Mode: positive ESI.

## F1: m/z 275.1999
vs, 70-100% at m/z 275.2002 [C18H27O2+ (precursor)].
s, 30-70% at m/z 67.0546 [C5H7+]	81.0700 [C6H9+]	91.0542 [C7H7+]	95.0855 [C7H11+]	105.0699 [C8H9+]	119.0854 [C9H11+]	135.1169 [C10H15+].
m, 10-30% at m/z 69.0703 [C5H9+]	79.0543 [C6H7+]	93.0698 [C7H9+]	107.0854 [C8H11+]	109.1012 [C8H13+]	117.0702 [C9H9+]	121.1014 [C9H13+]	131.0858 [C10H11+]	133.1013 [C10H13+]	147.1167 [C11H15+]	159.1167 [C12H15+]	169.1007	173.1323 [C13H17+]	257.1903 [C18H25O+ (H2O lost)].
Assignment: Ion formula C18H27O2+; adduct and structure open. Class: Fatty Acyls. Retention 4.0 min.

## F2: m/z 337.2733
vs, 70-100% at m/z 81.0700 [C6H9+]	93.0699 [C7H9+]	95.0855 [C7H11+]	107.0855 [C8H11+]	121.1011 [C9H13+]	135.1168 [C10H15+]	149.1325 [C11H17+].
s, 30-70% at m/z 67.0546 [C5H7+]	79.0544 [C6H7+]	91.0542 [C7H7+]	105.0698 [C8H9+]	109.1011 [C8H13+]	119.0855 [C9H11+]	133.1011 [C10H13+]	147.1168 [C11H15+]	161.1325 [C12H17+]	163.1481 [C12H19+]	175.1481 [C13H19+]	245.2262 [C18H29+ (C3H8O3 lost)]	337.2731 [C21H37O3+ (precursor)].
m, 10-30% at m/z 57.0339 [C3H5O+]	75.0443 [C3H7O2+].
Assignment: Ion formula C21H37O3+; adduct and structure open. Retention 4.0 min.

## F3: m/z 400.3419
vs, 70-100% at m/z 81.0700 [C6H9+]	93.0699 [C7H9+]	95.0855 [C7H11+]	121.1012 [C9H13+]	135.1168 [C10H15+]	149.1326 [C11H17+]	340.3005.
s, 30-70% at m/z 67.0546 [C5H7+]	73.0287 [C3H5O2+]	79.0544 [C6H7+]	91.0543 [C7H7+]	105.0700 [C8H9+]	107.0855 [C8H11+]	109.1013 [C8H13+]	119.0856 [C9H11+]	123.1170 [C9H15+]	133.1011 [C10H13+]	147.1168 [C11H15+]	161.1325 [C12H17+]	163.1483 [C12H19+]	245.2261	337.2735 [C21H37O3+ (C2H9NO lost)].
Assignment: C23H46NO4+; most likely C23H42O4 as [M+NH4]+. No structure assigned. Retention 4.1 min.

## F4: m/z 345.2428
vs, 70-100% at m/z 137.0596 [C8H9O2+]	277.1792 [C17H25O3+ (C5H8 lost)].
s, 30-70% at m/z 71.0858 [C5H11+]	81.0700 [C6H9+]	91.0542 [C7H7+]	99.0804 [C6H11O+]	117.0698 [C9H9+]	129.0698 [C10H9+]	131.0855 [C10H11+]	151.1117 [C10H15O+]	278.1826	295.1896.
m, 10-30% at m/z 67.0545 [C5H7+]	69.0702 [C5H9+]	79.0543 [C6H7+]	93.0698 [C7H9+]	95.0855 [C7H11+]	105.0698 [C8H9+]	119.0855 [C9H11+]	145.1011 [C11H13+]	233.1536 [C15H21O2+]	327.2318 [C22H31O2+ (H2O lost)].
Assignment: Ion formula C22H33O3+; adduct and structure open. Retention 4.1 min.

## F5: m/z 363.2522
vs, 70-100% at m/z 363.2507 [C22H35O4+ (precursor)].
m, 10-30% at m/z 67.0545 [C5H7+]	69.0701 [C5H9+]	79.0545 [C6H7+]	81.0699 [C6H9+]	91.0542 [C7H7+]	93.0698 [C7H9+]	95.0855 [C7H11+]	104.9680	105.0699 [C8H9+]	119.0855 [C9H11+]	131.0857 [C10H11+]	135.1168 [C10H15+]	191.1066 [C12H15O2+]	345.2421 [C22H33O3+ (H2O lost)].
w, 0-10% at m/z 57.0703 [C4H9+]	83.0857 [C6H11+]	107.0855 [C8H11+]	117.0698 [C9H9+]	121.1011 [C9H13+]	122.9787	327.2299.
Assignment: Ion formula C22H35O4+; adduct and structure open. Retention 4.3 min.

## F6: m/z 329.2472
vs, 70-100% at m/z 329.2465 [C22H33O2+ (precursor)].
s, 30-70% at m/z 67.0545 [C5H7+]	71.0858 [C5H11+]	81.0700 [C6H9+]	89.0597	117.0697 [C9H9+]	129.0698 [C10H9+]	131.0856 [C10H11+]	141.1272 [C9H17O+]	145.1011 [C11H13+]	181.1012	311.2361 [C22H31O+ (H2O lost)].
m, 10-30% at m/z 73.0286 [C3H5O2+]	79.0544 [C6H7+]	91.0541 [C7H7+]	93.0699 [C7H9+]	95.0856 [C7H11+]	99.0803 [C6H11O+]	133.0860	209.1323	223.1487	293.2257 [C22H29+ (2 H2O lost)].
Assignment: Ion formula C22H33O2+; adduct and structure open. Retention 4.4 min.

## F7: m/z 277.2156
vs, 70-100% at m/z 93.0698 [C7H9+]	135.1167 [C10H15+]	179.1429 [C12H19O+ (C6H10O lost)]	277.2156 [C18H29O2+ (precursor)].
s, 30-70% at m/z 67.0545 [C5H7+]	71.0857 [C5H11+]	79.0543 [C6H7+]	81.0700 [C6H9+]	95.0855 [C7H11+]	99.0804 [C6H11O+]	107.0854 [C8H11+]	121.1011 [C9H13+].
m, 10-30% at m/z 69.0701 [C5H9+]	83.0855 [C6H11+]	91.0541 [C7H7+]	105.0698 [C8H9+]	109.1012 [C8H13+]	119.0856 [C9H11+]	133.1011 [C10H13+]	149.1325 [C11H17+]	151.1116 [C10H15O+]	161.1328 [C12H17+].
Assignment: Ion formula C18H29O2+; adduct and structure open. Retention 4.5 min.

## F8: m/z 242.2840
vs, 70-100% at m/z 242.2840 [C16H36N+ (precursor)].
s, 30-70% at m/z 57.0703 [C4H9+].
m, 10-30% at m/z 71.0858 [C5H11+]	85.1012 [C6H13+].
w, 0-10% at m/z 79.0544	80.9479	81.0701	83.0162	93.0697	95.0853	109.1011	121.1013	123.1252	134.9881	180.8931.
Assignment: Ion formula C16H36N+; adduct and structure open. Class: Organonitrogen compounds. Retention 4.6 min.

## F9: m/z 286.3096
vs, 70-100% at m/z 286.3098 [C18H40NO+ (precursor)].
s, 30-70% at m/z 58.0655 [C3H8N+].
m, 10-30% at m/z 180.0806	268.2994 [C18H38N+ (H2O lost)].
w, 0-10% at m/z 55.0547	57.0703 [C4H9+]	62.0603 [C2H8NO+]	69.0703 [C5H9+]	71.0858 [C5H11+]	80.9480	85.1013 [C6H13+]	97.1011 [C7H13+]	181.0885	269.3027.
Assignment: Ion formula probably C18H40NO+. Retention 4.7 min.

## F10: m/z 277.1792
vs, 70-100% at m/z 137.0596 [C8H9O2+].
m, 10-30% at m/z 81.0700 [C6H9+]	111.0440 [C6H7O2+].
w, 0-10% at m/z 67.0545	79.0542 [C6H7+]	93.0698	95.0855 [C7H11+]	107.0854	109.0645 [C7H9O+]	119.0853 [C9H11+]	121.1011	131.0854 [C10H11+]	135.1168 [C10H15+]	138.0626	147.1166 [C11H15+]	149.0961 [C10H13O+]	161.0959 [C11H13O+]	175.1117 [C12H15O+]	203.1793 [C15H23+ (C2H2O3 lost)]	231.1745 [C16H23O+ (CH2O2 lost)]	249.1846	277.1797 [C17H25O3+ (precursor)].
Assignment: Ion formula C17H25O3+; adduct and structure open. Retention 4.7 min.

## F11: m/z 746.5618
vs, 70-100% at m/z 89.0597 [C4H9O2+].
s, 30-70% at m/z 133.0859 [C6H13O3+].
m, 10-30% at m/z 57.0703 [C4H9+]	71.0858 [C5H11+]	85.1012 [C6H13+]	87.0441 [C4H7O2+]	177.1121 [C8H17O4+].
w, 0-10% at m/z 69.0702	73.0650 [C4H9O+]	90.0630	99.1169	113.1325	117.0909 [C6H13O2+]	131.0703	175.0970	183.2109 [C13H27+]	221.1386	315.2883	447.3462.
Assignment: C37H80NO13+; most likely C37H76O13 as [M+NH4]+. No structure assigned. Class: Organooxygen compounds. Retention 5.0 min.
Structure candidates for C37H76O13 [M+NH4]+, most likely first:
CCCCCCCCCCCCCOCCOCCOCCOCCOCCOCCOCCOCCOCCOCCOCCOCCO, p=0.30
CC(C)CCCCCCCCCCOCCOCCOCCOCCOCCOCCOCCOCCOCCOCCOCCOCCO, p=0.06
not listed, p=0.64

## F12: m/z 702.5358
vs, 70-100% at m/z 89.0597 [C4H9O2+].
s, 30-70% at m/z 133.0858 [C6H13O3+].
m, 10-30% at m/z 57.0703 [C4H9+]	71.0857 [C5H11+]	85.1012 [C6H13+]	87.0441 [C4H7O2+]	177.1121 [C8H17O4+].
w, 0-10% at m/z 69.0701	73.0650 [C4H9O+]	99.1169	107.0700	113.1324	117.0909 [C6H13O2+]	127.1480	131.0704	183.2107 [C13H27+]	221.1388	315.2885	447.3474	503.3048.
Assignment: C35H76NO12+; most likely C35H72O12 as [M+NH4]+. No structure assigned. Class: Organooxygen compounds. Retention 5.0 min.
Structure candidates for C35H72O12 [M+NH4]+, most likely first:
CCCCCCCCCCCCCOCCOCCOCCOCCOCCOCCOCCOCCOCCOCCOCCO, p=0.30
CC(C)CCCCCCCCCCOCCOCCOCCOCCOCCOCCOCCOCCOCCOCCOCCO, p=0.08
not listed, p=0.62

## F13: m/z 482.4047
vs, 70-100% at m/z 89.0597.
s, 30-70% at m/z 133.0858	283.1745 [C12H27O7+].
m, 10-30% at m/z 57.0703 [C4H9+]	71.0858 [C5H11+]	85.1012 [C6H13+]	177.1121.
w, 0-10% at m/z 99.1168	183.2106	195.1228	239.1487	284.1780	447.3470	465.3781 [C25H53O7+ (NH3 lost)].
Assignment: C25H56NO7+; most likely C25H52O7 as [M+NH4]+. No structure assigned. Class: Organooxygen compounds. Retention 5.1 min.
Structure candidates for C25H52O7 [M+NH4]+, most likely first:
CCCCCCCCCCCCCOCCOCCOCCOCCOCCOCCO, p=0.30
CC(C)CCCCCCCCCCOCCOCCOCCOCCOCCOCCO, p=0.11
not listed, p=0.59

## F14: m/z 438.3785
vs, 70-100% at m/z 89.0597.
s, 30-70% at m/z 133.0858	239.1487 [C10H23O6+].
m, 10-30% at m/z 57.0703 [C4H9+]	71.0857 [C5H11+]	85.1012 [C6H13+]	177.1120	421.3524 [C23H49O6+ (NH3 lost)].
w, 0-10% at m/z 99.1167	107.0702	151.0964 [C6H15O4+]	195.1226 [C8H19O5+]	240.1522.
Assignment: C23H52NO6+; most likely C23H48O6 as [M+NH4]+. No structure assigned. Class: Organooxygen compounds. Retention 5.1 min.
Structure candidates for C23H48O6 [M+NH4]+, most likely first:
2-[2-[2-[2-(2-tridecoxyethoxy)ethoxy]ethoxy]ethoxy]ethanol, CCCCCCCCCCCCCOCCOCCOCCOCCOCCO, p=0.30
CCCCCCCCCCCC(C)OCCOCCOCCOCCOCCO (in silico), p=0.07
not listed, p=0.63

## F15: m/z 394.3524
vs, 70-100% at m/z 89.0597	195.1227 [C8H19O5+].
s, 30-70% at m/z 133.0859.
m, 10-30% at m/z 57.0703 [C4H9+]	71.0858 [C5H11+]	85.1012 [C6H13+]	377.3263 [C21H45O5+ (NH3 lost)].
w, 0-10% at m/z 73.0287	90.0630	107.0702 [C4H11O3+]	151.0965 [C6H15O4+]	155.0103	177.1121	196.1261.
Assignment: C21H48NO5+; most likely C21H44O5 as [M+NH4]+. No structure assigned. Class: Organooxygen compounds. Retention 5.1 min.
Structure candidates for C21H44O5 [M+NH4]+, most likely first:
2-[2-[2-(2-tridecoxyethoxy)ethoxy]ethoxy]ethanol, CCCCCCCCCCCCCOCCOCCOCCOCCO, p=0.30
2-[2-[2-[2-(11-methyldodecoxy)ethoxy]ethoxy]ethoxy]ethanol, CC(C)CCCCCCCCCCOCCOCCOCCOCCO, p=0.05
not listed, p=0.65

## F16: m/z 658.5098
vs, 70-100% at m/z 59.0496 [C3H7O+]	103.0753 [C5H11O2+].
s, 30-70% at m/z 57.0703 [C4H9+]	71.0858 [C5H11+]	89.0597 [C4H9O2+]	147.1015 [C7H15O3+].
m, 10-30% at m/z 73.0650 [C4H9O+]	85.1012 [C6H13+]	117.0910 [C6H13O2+]	133.0859 [C6H13O3+].
w, 0-10% at m/z 69.0701	83.0856	87.0441 [C4H7O2+]	97.1011 [C7H13+]	99.1167 [C7H15+]	111.1171	177.1120 [C8H17O4+]	213.2212	257.2471 [C16H33O2+]	301.2733	447.3473	658.5103 [C33H72NO11+ (precursor)].
Assignment: C33H72NO11+; most likely C33H68O11 as [M+NH4]+. No structure assigned. Class: Organooxygen compounds. Retention 5.2 min.
Structure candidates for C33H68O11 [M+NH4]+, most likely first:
CCCCCCCCCCCCOCCOCCOCCOCCOCCOCCOCCOCCOCCOCCOC, p=0.50
CCCCCCCCCCCCOCCOCCCOCCOCCOCCOCCOCCOCCOCCOCCO, p=0.07
CCCCCCCCCCCCOCCOCCOCCOCCOCCOCCOCCOCCOCCOCCCO, p=0.03
not listed, p=0.40

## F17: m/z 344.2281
vs, 70-100% at m/z 89.0597 [C4H9O2+ (piece *CCOCCO)]	133.0858 [C6H13O3+ (piece *CCOCCOCCO)].
m, 10-30% at m/z 74.0604	80.9478	177.1119 [C8H17O4+ (piece *CCOCCOCCOCCO)]	327.2008 [C14H31O8+ (NH3 lost)].
w, 0-10% at m/z 82.9450	87.0441 [C4H7O2+]	90.9766	91.0541	95.0856	117.0699	131.0851	283.1756.
Assignment: C14H30O8, seen as [M+NH4]+; assigned to heptaethylene glycol, OCCOCCOCCOCCOCCOCCOCCO. Class: Organooxygen compounds. Retention 5.2 min.
Structure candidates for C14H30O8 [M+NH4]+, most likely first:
heptaethylene glycol, OCCOCCOCCOCCOCCOCCOCCO, p=0.93
not listed, p=0.07

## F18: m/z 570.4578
vs, 70-100% at m/z 59.0496 [C3H7O+]	103.0753 [C5H11O2+].
s, 30-70% at m/z 57.0704 [C4H9+]	71.0858 [C5H11+]	89.0597 [C4H9O2+]	147.1015 [C7H15O3+].
m, 10-30% at m/z 73.0650 [C4H9O+]	85.1013 [C6H13+]	133.0859 [C6H13O3+]	570.4578 [C29H64NO9+ (precursor)].
w, 0-10% at m/z 69.0702 [C5H9+]	83.0857 [C6H11+]	87.0440 [C4H7O2+]	97.1012 [C7H13+]	99.1165 [C7H15+]	111.1170 [C8H15+]	117.0909 [C6H13O2+]	177.1121 [C8H17O4+]	257.2471 [C16H33O2+]	301.2737 [C18H37O3+]	385.2429 [C17H37O9+]	447.3452.
Assignment: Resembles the [M+NH4]+ spectrum of Polidocanol (CCCCCCCCCCCCOCCOCCOCCOCCOCCOCCOCCOCCOCCO, m/z 600.4681); the precursor differs by -CH2O. So [M+NH4]+ of C29H60O9. The formula is firmer than the structure. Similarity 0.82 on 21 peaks. Retention 5.3 min.

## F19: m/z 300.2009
vs, 70-100% at m/z 89.0597 [C4H9O2+ (piece *CCOCCO)].
s, 30-70% at m/z 133.0859 [C6H13O3+ (piece *CCOCCOCCO)]	283.1743 [C12H27O7+ (NH3 lost)].
m, 10-30% at m/z 177.1117.
w, 0-10% at m/z 57.0702	87.0440 [C4H7O2+]	195.1222	282.3144.
Assignment: C12H26O7, seen as [M+NH4]+; assigned to Hexaethylene glycol, OCCOCCOCCOCCOCCOCCO. Class: Organooxygen compounds. Retention 5.3 min.
Structure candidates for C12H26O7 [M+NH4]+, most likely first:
Hexaethylene glycol, OCCOCCOCCOCCOCCOCCO, p=0.94
not listed, p=0.06

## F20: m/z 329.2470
vs, 70-100% at m/z 329.2471 [C22H33O2+ (precursor)].
m, 10-30% at m/z 67.0544 [C5H7+]	73.0286 [C3H5O2+]	81.0699 [C6H9+]	89.0597	93.0699 [C7H9+]	95.0855 [C7H11+]	105.0698 [C8H9+]	107.0854 [C8H11+]	109.1011 [C8H13+]	119.0854 [C9H11+]	121.1011 [C9H13+]	131.0855 [C10H11+]	133.1010 [C10H13+]	135.1167 [C10H15+]	145.1010 [C11H13+]	147.1168 [C11H15+]	159.1171 [C12H15+]	161.1326 [C12H17+]	163.1481 [C12H19+]	173.1326 [C13H17+]	175.1479 [C13H19+].
Assignment: Ion formula C22H33O2+; adduct and structure open. Class: Fatty Acyls. Retention 5.3 min.

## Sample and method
Source given for the study: environmental samples
MS platform: Q Exactive
Preparation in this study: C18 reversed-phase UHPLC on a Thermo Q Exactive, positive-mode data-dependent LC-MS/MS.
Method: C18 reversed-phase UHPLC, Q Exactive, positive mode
Data set: EMP 500 Metabolomics
